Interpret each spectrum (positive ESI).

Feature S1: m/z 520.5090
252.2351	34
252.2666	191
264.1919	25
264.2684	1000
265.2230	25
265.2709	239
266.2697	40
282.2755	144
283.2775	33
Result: Cer 18:1;O2/16:0, C34H67NO3, [M+H-H2O]+; ceramide by its class-specific fragments. Observed at 12.0 min.
Peak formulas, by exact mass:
252.2666 C17H34N+
264.2684 C18H34N+

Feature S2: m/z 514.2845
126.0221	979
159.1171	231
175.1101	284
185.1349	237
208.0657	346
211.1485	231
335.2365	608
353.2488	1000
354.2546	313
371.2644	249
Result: Ion formula C26H44NO7S+; adduct and structure open. Likely class: Steroids and steroid derivatives. Observed at 4.1 min.
Chance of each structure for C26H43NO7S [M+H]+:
7-oxo-taurodeoxycholate, CC(CCC(=O)NCCS(=O)(=O)O)C1CCC2C3C(=O)CC4CC(O)CCC4(C)C3CC(O)C12C: 4%
CC(CCC(=O)NCCS(=O)(=O)O)C1CCC2(O)C3C(=O)CC4CC(O)CCC4(C)C3CCC12C (in silico): 3%
CC(CCC(=O)NCCS(=O)(=O)O)C1CCC2C3C(O)C(O)C4CC(=O)CCC4(C)C3CCC12C (in silico): 3%
something else: 90%
Peak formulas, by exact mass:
126.0221 C2H8NO3S+
159.1171 C12H15+
185.1349 C11H21S+
211.1485 C16H19+
335.2365 C24H31O+ (loss of C2H13NO6S)
353.2488 C21H37O2S+ (loss of C5H7NO5)

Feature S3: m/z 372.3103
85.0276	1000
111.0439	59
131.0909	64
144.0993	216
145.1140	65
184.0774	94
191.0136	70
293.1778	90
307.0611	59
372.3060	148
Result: Ion formula C21H42NO4+; adduct and structure open. Likely class: Fatty Acyls. Observed at 6.7 min.
Peak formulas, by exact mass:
85.0276 C4H5O2+
111.0439 C6H7O2+
372.3060 C21H42NO4+ precursor

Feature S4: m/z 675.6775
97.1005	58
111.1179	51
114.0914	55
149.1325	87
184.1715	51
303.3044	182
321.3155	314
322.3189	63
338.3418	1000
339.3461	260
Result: Ion formula C44H87N2O2+; adduct and structure open. Observed at 9.7 min.
Peak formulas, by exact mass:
97.1005 C7H13+
114.0914 C6H12NO+
149.1325 C11H17+
303.3044 C22H39+
321.3155 C22H41O+
338.3418 C22H44NO+

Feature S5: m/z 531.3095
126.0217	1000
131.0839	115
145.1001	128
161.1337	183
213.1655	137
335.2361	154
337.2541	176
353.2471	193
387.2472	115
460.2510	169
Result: Ion C26H47N2O7S+, likely [M+NH4]+ of C26H43NO7S; structure open. Observed at 4.4 min.
Chance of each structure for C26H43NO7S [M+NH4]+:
7-oxo-taurodeoxycholate, CC(CCC(=O)NCCS(=O)(=O)O)C1CCC2C3C(=O)CC4CC(O)CCC4(C)C3CC(O)C12C: 20%
CC(CCC(=O)NCCS(=O)(=O)O)C1CCC2C3C(O)C(=O)C4CC(O)CCC4(C)C3CCC12C (in silico): 12%
something else: 68%
Peak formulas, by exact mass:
126.0217 C2H8NO3S+
145.1001 C11H13+
213.1655 C13H25S+
337.2541 C21H37OS+ (loss of C5H10N2O6)
460.2510 C26H38NO4S+ (loss of H9NO3)

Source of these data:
Sample origin: Mus musculus
MS platform: maXis
Preparation in this study: Frozen tissue extracted with methanol-water (7:3), sulfadimethoxine internal standard; reverse phase C18 LC, ESI positive, maXis Impact HD QTOF.
Method: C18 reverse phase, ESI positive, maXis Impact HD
Treatment: gavage of phenylalanocholic, leucocholic and tyrosocholic acid mix
Extract: methanol-water (7:3)
Background: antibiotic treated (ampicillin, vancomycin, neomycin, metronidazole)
Material: gall bladder
Health: healthy
Dataset: Antibiotic Mice All Tissue
MassIVE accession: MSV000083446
